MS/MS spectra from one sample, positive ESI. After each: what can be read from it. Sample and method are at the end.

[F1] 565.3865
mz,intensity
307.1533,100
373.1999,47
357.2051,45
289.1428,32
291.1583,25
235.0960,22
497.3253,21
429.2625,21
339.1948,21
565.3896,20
Ion formula probably C36H53O5+. tR 662 s.
Peaks: 235.0960 C13H15O4+; 289.1428 C17H21O4+; 291.1583 C17H23O4+; 307.1533 C17H23O5+; 339.1948 C22H27O3+; 357.2051 C22H29O4+; 373.1999 C22H29O5+; 429.2625 C26H37O5+; 497.3253 C31H45O5+ (loss of C5H8); 565.3896 C36H53O5+ precursor

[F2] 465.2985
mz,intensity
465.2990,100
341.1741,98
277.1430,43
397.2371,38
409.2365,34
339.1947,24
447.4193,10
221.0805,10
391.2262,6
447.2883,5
Ion formula probably C30H41O4+. tR 666 s.
Peaks: 221.0805 C12H13O4+; 277.1430 C16H21O4+; 339.1947 C22H27O3+; 341.1741 C21H25O4+; 391.2262 C26H31O3+ (loss of C4H10O); 397.2371 C25H33O4+ (loss of C5H8); 409.2365 C26H33O4+ (loss of C4H8); 447.2883 C30H39O3+ (loss of H2O); 465.2990 C30H41O4+ precursor

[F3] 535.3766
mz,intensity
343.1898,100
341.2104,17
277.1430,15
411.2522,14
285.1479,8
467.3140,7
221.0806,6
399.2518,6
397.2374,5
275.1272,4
Ion formula probably C35H51O4+. Class: Prenol lipids. tR 667 s.
Peaks: 221.0806 C12H13O4+; 277.1430 C16H21O4+; 285.1479 C18H21O3+; 341.2104 C22H29O3+; 343.1898 C21H27O4+; 397.2374 C25H33O4+; 399.2518 C25H35O4+; 411.2522 C26H35O4+; 467.3140 C30H43O4+ (loss of C5H8)

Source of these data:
Source given for the study: soil microbial community
Acquired on: LTQ Orbitrap Velos Pro
This injection: method: LC-MS/MS positive mode, reversed-phase lipidomics; treatment: rewetting with water to 19% gravimetric water; time: 30 min after wet-up; material: arid grassland soil
Title: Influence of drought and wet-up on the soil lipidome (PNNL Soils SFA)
